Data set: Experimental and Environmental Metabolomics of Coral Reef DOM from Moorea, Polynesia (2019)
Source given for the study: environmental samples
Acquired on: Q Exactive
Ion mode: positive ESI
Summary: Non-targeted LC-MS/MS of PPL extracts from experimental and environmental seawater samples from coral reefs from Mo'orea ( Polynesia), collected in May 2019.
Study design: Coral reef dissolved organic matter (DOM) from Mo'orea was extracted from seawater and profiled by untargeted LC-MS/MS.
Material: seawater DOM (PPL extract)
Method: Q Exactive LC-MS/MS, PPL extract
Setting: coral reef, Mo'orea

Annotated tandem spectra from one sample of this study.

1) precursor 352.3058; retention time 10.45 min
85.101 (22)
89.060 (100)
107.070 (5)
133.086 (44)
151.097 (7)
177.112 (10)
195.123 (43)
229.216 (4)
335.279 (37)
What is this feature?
Likely formula C18H38O5 ([M+NH4]+, ion C18H42NO5+). Class: Organooxygen compounds.
Assigned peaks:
- 335.279: C18H39O5+ loss of NH3
- 195.123: C8H19O5+
- 151.097: C6H15O4+
- 107.070: C4H11O3+
- 85.101: C6H13+
Structure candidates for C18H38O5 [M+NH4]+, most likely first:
- 2-[2-[2-(2-decoxyethoxy)ethoxy]ethoxy]ethanol, CCCCCCCCCCOCCOCCOCCOCCO (0.37)
- 2-[2-[2-[2-(8-methylnonoxy)ethoxy]ethoxy]ethoxy]ethanol, CC(C)CCCCCCCOCCOCCOCCOCCO (0.05)
- something else (0.58)

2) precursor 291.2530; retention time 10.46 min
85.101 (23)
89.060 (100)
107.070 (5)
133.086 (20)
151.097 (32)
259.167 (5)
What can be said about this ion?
Likely formula C16H34O4 ([M+H]+, ion C16H35O4+). Class: Organooxygen compounds.
Assigned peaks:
- 151.097: C6H15O4+
- 107.070: C4H11O3+
- 85.101: C6H13+
Structure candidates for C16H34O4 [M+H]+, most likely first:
- 2-[2-(2-decoxyethoxy)ethoxy]ethanol, CCCCCCCCCCOCCOCCOCCO (0.30)
- 2-[2-[2-(8-methylnonoxy)ethoxy]ethoxy]ethanol, CC(C)CCCCCCCOCCOCCOCCO (0.16)
- 2-[2-[2-(7-methylnonoxy)ethoxy]ethoxy]ethanol, CCC(C)CCCCCCOCCOCCOCCO (0.06)
- 2-[2-[2-(3-methylnonoxy)ethoxy]ethoxy]ethanol, CCCCCCC(C)CCOCCOCCOCCO (0.06)
- something else (0.42)

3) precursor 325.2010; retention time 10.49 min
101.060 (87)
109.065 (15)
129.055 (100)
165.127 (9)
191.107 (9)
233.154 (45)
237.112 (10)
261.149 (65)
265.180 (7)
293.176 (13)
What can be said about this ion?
The ion is C18H29O5+.
Assigned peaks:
- 293.176: C17H25O4+ loss of CH4O
- 265.180: C16H25O3+ loss of C2H4O2
- 261.149: C16H21O3+ loss of C2H8O2
- 237.112: C13H17O4+ loss of C5H12O
- 233.154: C15H21O2+ loss of C3H8O3
- 191.107: C12H15O2+
- 165.127: C11H17O+
- 129.055: C6H9O3+
- 109.065: C7H9O+
- 101.060: C5H9O2+

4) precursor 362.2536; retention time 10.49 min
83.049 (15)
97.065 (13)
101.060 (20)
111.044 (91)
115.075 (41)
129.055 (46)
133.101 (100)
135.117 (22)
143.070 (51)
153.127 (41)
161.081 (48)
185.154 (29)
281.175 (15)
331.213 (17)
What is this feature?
Likely formula C18H32O6 ([M+NH4]+, ion C18H36NO6+). Class: Fatty Acyls.
Assigned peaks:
- 331.213: C17H31O6+ loss of CH5N
- 281.175: C16H25O4+ loss of C2H11NO2
- 185.154: C11H21O2+
- 161.081: C7H13O4+
- 153.127: C10H17O+
- 143.070: C7H11O3+
- 135.117: C10H15+
- 133.101: C10H13+
- 129.055: C6H9O3+
- 115.075: C6H11O2+
- 111.044: C6H7O2+
- 101.060: C5H9O2+
- 97.065: C6H9O+
- 83.049: C5H7O+

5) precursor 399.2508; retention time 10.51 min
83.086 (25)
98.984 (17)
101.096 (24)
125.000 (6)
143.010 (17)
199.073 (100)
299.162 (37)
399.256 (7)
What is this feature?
[M+H]+, C18H39O7P, CCCCOCCOP(=O)(OCCOCCCC)OCCOCCCC, Tri(butoxyethyl)phosphate [level 2]. Belongs to Organic phosphoric acids and derivatives.
Assigned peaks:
- 299.162: C12H28O6P+ (piece *OP(=O)(OCCOCCCC)OCCOCCCC)
- 199.073: C6H16O5P+
- 143.010: C2H8O5P+
- 125.000: C2H6O4P+
- 101.096: C6H13O+ (piece *CCOCCCC)
- 98.984: H4O4P+
- 83.086: C6H11+

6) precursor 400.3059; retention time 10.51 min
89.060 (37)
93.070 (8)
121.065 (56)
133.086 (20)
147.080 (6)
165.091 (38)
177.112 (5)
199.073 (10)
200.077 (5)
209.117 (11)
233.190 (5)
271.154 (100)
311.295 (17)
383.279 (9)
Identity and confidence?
The ion is C22H42NO5+.
Assigned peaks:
- 383.279: C22H39O5+ loss of NH3
- 311.295: C20H39O2+ loss of C2H3NO3
- 271.154: C14H23O5+
- 209.117: C12H17O3+
- 165.091: C10H13O2+
- 147.080: C10H11O+
- 121.065: C8H9O+
- 93.070: C7H9+

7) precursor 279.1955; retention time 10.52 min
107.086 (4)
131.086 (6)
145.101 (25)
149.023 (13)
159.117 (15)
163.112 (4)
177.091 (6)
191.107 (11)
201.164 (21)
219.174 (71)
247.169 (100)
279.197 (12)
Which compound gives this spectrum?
The ion is C17H27O3+.
Assigned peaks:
- 279.197: precursor
- 247.169: C16H23O2+ loss of CH4O
- 219.174: C15H23O+ loss of C2H4O2
- 201.164: C15H21+ loss of C2H6O3
- 191.107: C12H15O2+ loss of C5H12O
- 177.091: C11H13O2+
- 163.112: C11H15O+
- 159.117: C12H15+
- 145.101: C11H13+
- 131.086: C10H11+
- 107.086: C8H11+

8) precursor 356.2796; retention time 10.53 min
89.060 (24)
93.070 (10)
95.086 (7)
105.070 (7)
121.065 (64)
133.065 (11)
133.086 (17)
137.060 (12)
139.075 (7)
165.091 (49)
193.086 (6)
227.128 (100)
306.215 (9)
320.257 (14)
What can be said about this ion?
Likely formula C20H34O4 ([M+NH4]+, ion C20H38NO4+). Class: Benzene and substituted derivatives.
Assigned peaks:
- 227.128: C12H19O4+
- 193.086: C11H13O3+
- 165.091: C10H13O2+
- 139.075: C8H11O2+
- 137.060: C8H9O2+
- 133.065: C9H9O+
- 121.065: C8H9O+
- 105.070: C8H9+
- 95.086: C7H11+
- 93.070: C7H9+
Structure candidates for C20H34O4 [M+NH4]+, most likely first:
- CC(C)(C)CC(C)(C)c1ccc(OCCOCCOCCO)cc1 (0.49)
- something else (0.51)

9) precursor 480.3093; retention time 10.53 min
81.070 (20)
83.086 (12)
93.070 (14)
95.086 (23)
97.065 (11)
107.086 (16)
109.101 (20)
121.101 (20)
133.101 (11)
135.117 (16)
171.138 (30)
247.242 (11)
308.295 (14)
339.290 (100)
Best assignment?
Fragments are those of a lysophosphatidylethanolamine. Mass fits LPE 18:1, C23H46NO7P, as [M+H]+.
Assigned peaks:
- 339.290: C21H39O3+
- 308.295: C20H38NO+
- 247.242: C18H31+
- 171.138: C10H19O2+
- 135.117: C10H15+
- 133.101: C10H13+
- 121.101: C9H13+
- 109.101: C8H13+
- 107.086: C8H11+
- 97.065: C6H9O+
- 95.086: C7H11+
- 93.070: C7H9+
- 83.086: C6H11+
- 81.070: C6H9+

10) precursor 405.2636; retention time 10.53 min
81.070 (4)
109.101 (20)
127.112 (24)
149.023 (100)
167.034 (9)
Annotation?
The ion is C24H37O5+. Class: Benzene and substituted derivatives.
Assigned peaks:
- 167.034: C8H7O4+
- 149.023: C8H5O3+
- 127.112: C8H15O+
- 109.101: C8H13+
- 81.070: C6H9+

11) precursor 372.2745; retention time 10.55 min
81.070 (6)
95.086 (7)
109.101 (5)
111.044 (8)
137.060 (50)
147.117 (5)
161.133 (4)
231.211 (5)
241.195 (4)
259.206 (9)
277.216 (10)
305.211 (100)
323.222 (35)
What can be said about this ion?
Likely formula C20H34O5 ([M+NH4]+, ion C20H38NO5+).
Assigned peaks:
- 323.222: C19H31O4+ loss of CH7NO
- 305.211: C19H29O3+ loss of CH9NO2
- 277.216: C18H29O2+ loss of C2H9NO3
- 259.206: C18H27O+
- 241.195: C18H25+
- 231.211: C17H27+
- 161.133: C12H17+
- 147.117: C11H15+
- 137.060: C8H9O2+
- 111.044: C6H7O2+
- 109.101: C8H13+
- 95.086: C7H11+
- 81.070: C6H9+
Structure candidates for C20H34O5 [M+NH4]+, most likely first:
- COC(=O)CCCCCCCCCCCCC1(O)OC(=O)C(C)=C1C (0.08)
- COC1(CCCCCCCCCCCCC(=O)O)OC(=O)C(C)=C1C (in silico) (0.07)
- something else (0.85)

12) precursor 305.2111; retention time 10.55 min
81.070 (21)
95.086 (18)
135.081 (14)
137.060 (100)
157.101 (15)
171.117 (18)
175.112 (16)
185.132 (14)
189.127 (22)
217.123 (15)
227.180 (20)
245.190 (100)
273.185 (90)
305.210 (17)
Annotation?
The ion is C19H29O3+. May be an in-source fragment of 11.
Assigned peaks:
- 305.210: precursor
- 273.185: C18H25O2+ loss of CH4O
- 245.190: C17H25O+ loss of C2H4O2
- 227.180: C17H23+ loss of C2H6O3
- 217.123: C14H17O2+ loss of C5H12O
- 189.127: C13H17O+
- 185.132: C14H17+
- 175.112: C12H15O+
- 171.117: C13H15+
- 157.101: C12H13+
- 137.060: C8H9O2+
- 135.081: C9H11O+
- 95.086: C7H11+
- 81.070: C6H9+

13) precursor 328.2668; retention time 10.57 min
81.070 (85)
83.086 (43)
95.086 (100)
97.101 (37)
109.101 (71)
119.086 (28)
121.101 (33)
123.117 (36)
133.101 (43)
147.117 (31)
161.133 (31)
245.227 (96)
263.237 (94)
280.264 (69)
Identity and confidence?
Formula C19H37NOS ([M+H]+), rings plus double bonds: 2. No structure assigned.
Assigned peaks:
- 280.264: C18H34NO+ loss of CH4S
- 263.237: C18H31O+ loss of CH7NS
- 245.227: C18H29+ loss of CH9NOS
- 161.133: C12H17+
- 147.117: C11H15+
- 133.101: C10H13+
- 123.117: C9H15+
- 121.101: C9H13+
- 119.086: C9H11+
- 109.101: C8H13+
- 97.101: C7H13+
- 95.086: C7H11+
- 83.086: C6H11+
- 81.070: C6H9+

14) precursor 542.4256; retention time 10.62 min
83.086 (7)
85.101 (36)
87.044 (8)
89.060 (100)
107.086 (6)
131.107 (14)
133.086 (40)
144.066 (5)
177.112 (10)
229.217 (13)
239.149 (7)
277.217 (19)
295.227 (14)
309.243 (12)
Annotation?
Likely formula C27H56O9 ([M+NH4]+, ion C27H60NO9+). Class: Organooxygen compounds.
Assigned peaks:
- 295.227: C18H31O3+
- 277.217: C18H29O2+
- 239.149: C10H23O6+
- 229.217: C14H29O2+
- 177.112: C8H17O4+
- 133.086: C6H13O3+
- 131.107: C7H15O2+
- 107.086: C8H11+
- 89.060: C4H9O2+
- 87.044: C4H7O2+
- 85.101: C6H13+
- 83.086: C6H11+

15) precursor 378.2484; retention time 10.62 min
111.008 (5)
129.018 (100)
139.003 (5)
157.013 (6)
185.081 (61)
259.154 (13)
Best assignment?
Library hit: Tributyl citrate; C18H32O7; [M+NH4]+; CCCCOC(=O)CC(O)(CC(=O)OCCCC)C(=O)OCCCC. (Organic acids and derivatives > Carboxylic acids and derivatives).
Assigned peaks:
- 259.154: C13H23O5+
- 185.081: C9H13O4+
- 157.013: C6H5O5+
- 129.018: C5H5O4+
- 111.008: C5H3O3+

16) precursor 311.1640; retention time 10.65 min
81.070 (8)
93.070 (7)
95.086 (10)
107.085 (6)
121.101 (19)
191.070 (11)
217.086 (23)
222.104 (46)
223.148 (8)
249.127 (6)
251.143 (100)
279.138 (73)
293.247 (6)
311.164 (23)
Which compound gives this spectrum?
The ion is C20H23O3+.
Assigned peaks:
- 311.164: precursor
- 279.138: C19H19O2+ loss of CH4O
- 251.143: C18H19O+ loss of C2H4O2
- 249.127: C18H17O+ loss of C2H6O2
- 223.148: C17H19+ loss of C3H4O3
- 222.104: C16H14O+•
- 217.086: C13H13O3+ loss of C7H10
- 191.070: C11H11O3+
- 121.101: C9H13+
- 107.085: C8H11+
- 95.086: C7H11+
- 93.070: C7H9+
- 81.070: C6H9+

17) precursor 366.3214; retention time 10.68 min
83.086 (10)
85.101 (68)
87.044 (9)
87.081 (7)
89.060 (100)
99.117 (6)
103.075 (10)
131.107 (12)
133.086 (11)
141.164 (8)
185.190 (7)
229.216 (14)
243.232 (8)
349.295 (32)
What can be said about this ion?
Likely formula C19H40O5 ([M+NH4]+, ion C19H44NO5+). Class: Organooxygen compounds.
Assigned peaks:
- 349.295: C19H41O5+ loss of NH3
- 185.190: C12H25O+
- 141.164: C10H21+
- 131.107: C7H15O2+
- 103.075: C5H11O2+
- 99.117: C7H15+
- 87.081: C5H11O+
- 87.044: C4H7O2+
- 85.101: C6H13+
- 83.086: C6H11+

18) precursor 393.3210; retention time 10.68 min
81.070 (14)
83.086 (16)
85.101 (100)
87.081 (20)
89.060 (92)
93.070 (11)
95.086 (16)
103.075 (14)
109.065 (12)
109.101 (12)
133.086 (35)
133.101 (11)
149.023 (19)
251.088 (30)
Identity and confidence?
Likely formula C21H44O6 ([M+H]+, ion C21H45O6+). Class: Organooxygen compounds.
Assigned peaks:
- 133.101: C10H13+
- 109.101: C8H13+
- 109.065: C7H9O+
- 103.075: C5H11O2+
- 95.086: C7H11+
- 93.070: C7H9+
- 87.081: C5H11O+
- 85.101: C6H13+
- 83.086: C6H11+
- 81.070: C6H9+

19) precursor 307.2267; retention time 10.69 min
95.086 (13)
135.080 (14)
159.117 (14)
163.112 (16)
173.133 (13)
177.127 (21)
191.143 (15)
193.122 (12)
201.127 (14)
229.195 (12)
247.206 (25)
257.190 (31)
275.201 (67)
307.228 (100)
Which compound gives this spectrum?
Likely formula C19H30O3 ([M+H]+, ion C19H31O3+).
Assigned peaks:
- 307.228: precursor
- 275.201: C18H27O2+ loss of CH4O
- 257.190: C18H25O+ loss of CH6O2
- 247.206: C17H27O+ loss of C2H4O2
- 229.195: C17H25+ loss of C2H6O3
- 193.122: C12H17O2+
- 191.143: C13H19O+
- 177.127: C12H17O+
- 173.133: C13H17+
- 163.112: C11H15O+
- 159.117: C12H15+
- 135.080: C9H11O+
- 95.086: C7H11+

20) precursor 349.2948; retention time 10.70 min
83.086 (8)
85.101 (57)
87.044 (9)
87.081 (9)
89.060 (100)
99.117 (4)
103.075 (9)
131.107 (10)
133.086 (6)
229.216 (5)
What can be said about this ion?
The ion is C19H41O5+. Class: Organooxygen compounds.
Assigned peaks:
- 229.216: C14H29O2+
- 131.107: C7H15O2+
- 103.075: C5H11O2+
- 99.117: C7H15+
- 87.081: C5H11O+
- 87.044: C4H7O2+
- 85.101: C6H13+
- 83.086: C6H11+

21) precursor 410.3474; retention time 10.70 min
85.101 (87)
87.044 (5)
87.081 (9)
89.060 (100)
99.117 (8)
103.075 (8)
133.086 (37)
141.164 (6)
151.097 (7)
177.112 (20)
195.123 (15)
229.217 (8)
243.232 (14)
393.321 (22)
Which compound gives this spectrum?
Likely formula C21H44O6 ([M+NH4]+, ion C21H48NO6+). Class: Organooxygen compounds.
Assigned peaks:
- 393.321: C21H45O6+ loss of NH3
- 195.123: C8H19O5+
- 151.097: C6H15O4+
- 141.164: C10H21+
- 103.075: C5H11O2+
- 99.117: C7H15+
- 87.081: C5H11O+
- 87.044: C4H7O2+
- 85.101: C6H13+
Structure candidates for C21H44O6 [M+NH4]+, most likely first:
- 2-[2-[2-[2-(2-undecoxyethoxy)ethoxy]ethoxy]ethoxy]ethanol, CCCCCCCCCCCOCCOCCOCCOCCOCCO (0.11)
- CCCCCCCCCCOCC(C)OCCOCCOCCOCCO (in silico) (0.06)
- CCCCCCCCCCOCCCOCCOCCOCCOCCO (in silico) (0.05)
- something else (0.78)

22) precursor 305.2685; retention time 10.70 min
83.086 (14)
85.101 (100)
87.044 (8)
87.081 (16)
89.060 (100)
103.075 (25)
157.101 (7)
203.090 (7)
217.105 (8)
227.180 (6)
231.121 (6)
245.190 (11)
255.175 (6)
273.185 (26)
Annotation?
Likely formula C17H36O4 ([M+H]+, ion C17H37O4+). Class: Organooxygen compounds.
Assigned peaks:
- 103.075: C5H11O2+
- 87.081: C5H11O+
- 87.044: C4H7O2+
- 85.101: C6H13+
- 83.086: C6H11+

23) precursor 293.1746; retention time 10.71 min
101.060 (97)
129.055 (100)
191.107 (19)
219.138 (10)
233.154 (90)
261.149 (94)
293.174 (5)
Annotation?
Likely formula C17H24O4 ([M+H]+, ion C17H25O4+).
Assigned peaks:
- 293.174: precursor
- 261.149: C16H21O3+ loss of CH4O
- 233.154: C15H21O2+ loss of C2H4O2
- 219.138: C14H19O2+ loss of C3H6O2
- 191.107: C12H15O2+
- 129.055: C6H9O3+
- 101.060: C5H9O2+
Structure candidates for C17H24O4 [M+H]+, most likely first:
- COC(=O)CCCC(=O)c1cc(C(C)C)c(OC)cc1C (0.11)
- methyl 5-(4-ethoxy-2,3,6-trimethylphenyl)-5-oxopentanoate, CCOc1cc(C)c(C(=O)CCCC(=O)OC)c(C)c1C (0.06)
- something else (0.83)

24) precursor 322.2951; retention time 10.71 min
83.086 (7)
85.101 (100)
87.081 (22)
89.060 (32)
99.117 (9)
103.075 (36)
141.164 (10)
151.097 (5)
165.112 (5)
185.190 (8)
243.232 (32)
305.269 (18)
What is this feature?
Likely formula C17H36O4 ([M+NH4]+, ion C17H40NO4+). Class: Organooxygen compounds.
Assigned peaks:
- 305.269: C17H37O4+ loss of NH3
- 243.232: C15H31O2+ loss of C2H9NO2
- 165.112: C7H17O4+
- 151.097: C6H15O4+
- 141.164: C10H21+
- 103.075: C5H11O2+
- 99.117: C7H15+
- 87.081: C5H11O+
- 85.101: C6H13+
- 83.086: C6H11+
Structure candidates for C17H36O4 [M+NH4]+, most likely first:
- 2-[2-(2-undecoxyethoxy)ethoxy]ethanol, CCCCCCCCCCCOCCOCCOCCO (0.21)
- something else (0.79)

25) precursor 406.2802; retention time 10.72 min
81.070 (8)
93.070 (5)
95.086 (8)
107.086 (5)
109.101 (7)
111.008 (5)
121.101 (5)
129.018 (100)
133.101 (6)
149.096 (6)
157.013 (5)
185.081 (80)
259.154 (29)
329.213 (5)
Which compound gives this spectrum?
Likely formula C20H36O7 ([M+NH4]+, ion C20H40NO7+). Class: Carboxylic acids and derivatives.
Assigned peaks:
- 259.154: C13H23O5+
- 185.081: C9H13O4+
- 157.013: C6H5O5+
- 149.096: C10H13O+
- 133.101: C10H13+
- 129.018: C5H5O4+
- 121.101: C9H13+
- 111.008: C5H3O3+
- 109.101: C8H13+
- 107.086: C8H11+
- 95.086: C7H11+
- 93.070: C7H9+
- 81.070: C6H9+
Structure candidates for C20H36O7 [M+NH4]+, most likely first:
- CCCCCCOC(=O)C(O)(CC(=O)OCCCC)CC(=O)OCCCC (0.28)
- CCCCCCOC(=O)CC(O)(CC(=O)OCCCC)C(=O)OCCCC (in silico) (0.15)
- tributyl 2-ethoxypropane-1,2,3-tricarboxylate, CCCCOC(=O)CC(CC(=O)OCCCC)(OCC)C(=O)OCCCC (0.04)
- something else (0.53)

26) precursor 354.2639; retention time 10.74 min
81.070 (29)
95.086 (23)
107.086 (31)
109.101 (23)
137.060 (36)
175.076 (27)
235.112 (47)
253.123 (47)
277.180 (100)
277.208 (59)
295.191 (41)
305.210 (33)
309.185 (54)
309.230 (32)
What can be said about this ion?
The ion is C20H36NO4+.
Assigned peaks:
- 309.230: C18H31NO3+•
- 295.191: C17H27O4+ loss of C3H9N
- 277.180: C17H25O3+ loss of C3H11NO
- 175.076: C11H11O2+
- 137.060: C8H9O2+
- 109.101: C8H13+
- 107.086: C8H11+
- 95.086: C7H11+
- 81.070: C6H9+

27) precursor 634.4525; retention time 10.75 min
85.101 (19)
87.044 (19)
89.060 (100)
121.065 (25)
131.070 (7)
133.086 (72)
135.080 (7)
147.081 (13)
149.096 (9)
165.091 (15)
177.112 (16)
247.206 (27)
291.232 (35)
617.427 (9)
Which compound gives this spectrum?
Nonoxynol-9, C33H60O10, [M+NH4]+, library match (level 2). SMILES CCCCCCCCCc1ccc(OCCOCCOCCOCCOCCOCCOCCOCCOCCO)cc1. Compound class: Benzenoids / Phenol ethers.
Assigned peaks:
- 617.427: C33H61O10+ loss of NH3
- 291.232: C19H31O2+ (piece *CCOCCOc1ccc(CCCCCCCCC)cc1)
- 247.206: C17H27O+ (piece *CCOc1ccc(CCCCCCCCC)cc1)
- 177.112: C8H17O4+ (piece *CCOCCOCCOCCO)
- 165.091: C10H13O2+
- 149.096: C10H13O+
- 147.081: C10H11O+
- 135.080: C9H11O+
- 133.086: C6H13O3+ (piece *CCOCCOCCO)
- 131.070: C6H11O3+
- 121.065: C8H9O+
- 89.060: C4H9O2+ (piece *CCOCCO)
- 87.044: C4H7O2+
- 85.101: C6H13+ (piece *CCCCCC)

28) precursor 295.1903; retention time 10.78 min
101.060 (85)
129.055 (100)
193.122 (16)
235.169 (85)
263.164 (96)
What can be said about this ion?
The ion is C17H27O4+. May be an in-source fragment of 26.
Assigned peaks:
- 263.164: C16H23O3+ loss of CH4O
- 235.169: C15H23O2+ loss of C2H4O2
- 193.122: C12H17O2+
- 129.055: C6H9O3+
- 101.060: C5H9O2+

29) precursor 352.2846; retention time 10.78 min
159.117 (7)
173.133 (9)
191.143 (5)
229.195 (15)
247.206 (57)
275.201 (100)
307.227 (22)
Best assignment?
The ion is C21H38NO3+.
Assigned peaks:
- 307.227: C19H31O3+ loss of C2H7N
- 275.201: C18H27O2+ loss of C3H11NO
- 247.206: C17H27O+
- 191.143: C13H19O+
- 173.133: C13H17+
- 159.117: C12H15+

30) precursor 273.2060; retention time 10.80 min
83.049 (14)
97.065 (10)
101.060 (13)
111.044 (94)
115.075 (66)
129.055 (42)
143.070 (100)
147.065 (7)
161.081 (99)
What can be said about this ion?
Likely formula C15H28O4 ([M+H]+, ion C15H29O4+). Class: Fatty Acyls.
Assigned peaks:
- 161.081: C7H13O4+
- 147.065: C6H11O4+
- 143.070: C7H11O3+
- 129.055: C6H9O3+
- 115.075: C6H11O2+
- 111.044: C6H7O2+
- 101.060: C5H9O2+
- 97.065: C6H9O+
- 83.049: C5H7O+

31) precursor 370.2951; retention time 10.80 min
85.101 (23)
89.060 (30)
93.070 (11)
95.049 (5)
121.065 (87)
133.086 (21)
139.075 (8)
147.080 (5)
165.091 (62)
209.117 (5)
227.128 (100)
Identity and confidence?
Likely formula C21H36O4 ([M+NH4]+, ion C21H40NO4+). Class: Phenol ethers.
Assigned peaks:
- 227.128: C12H19O4+
- 165.091: C10H13O2+
- 147.080: C10H11O+
- 139.075: C8H11O2+
- 121.065: C8H9O+
- 95.049: C6H7O+
- 93.070: C7H9+
- 85.101: C6H13+
Structure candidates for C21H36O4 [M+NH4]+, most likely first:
- CCCCCCC(C)(C)c1ccc(OCCOCCOCCO)cc1 (0.29)
- something else (0.71)

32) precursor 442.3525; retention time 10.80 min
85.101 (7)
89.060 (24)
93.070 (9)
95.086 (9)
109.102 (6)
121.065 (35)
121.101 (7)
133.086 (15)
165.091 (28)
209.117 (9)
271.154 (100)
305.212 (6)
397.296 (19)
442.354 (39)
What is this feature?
The ion is C25H48NO5+.
Assigned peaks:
- 442.354: precursor
- 397.296: C23H41O5+ loss of C2H7N
- 271.154: C14H23O5+
- 209.117: C12H17O3+
- 165.091: C10H13O2+
- 121.101: C9H13+
- 121.065: C8H9O+
- 109.102: C8H13+
- 95.086: C7H11+
- 93.070: C7H9+
- 85.101: C6H13+

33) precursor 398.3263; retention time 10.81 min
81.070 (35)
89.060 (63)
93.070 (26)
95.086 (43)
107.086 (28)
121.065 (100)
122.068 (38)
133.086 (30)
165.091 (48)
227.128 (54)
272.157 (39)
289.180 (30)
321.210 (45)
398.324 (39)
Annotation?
Likely formula C23H40O4 ([M+NH4]+, ion C23H44NO4+).
Assigned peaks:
- 398.324: precursor
- 227.128: C12H19O4+
- 165.091: C10H13O2+
- 121.065: C8H9O+
- 107.086: C8H11+
- 95.086: C7H11+
- 93.070: C7H9+
- 81.070: C6H9+
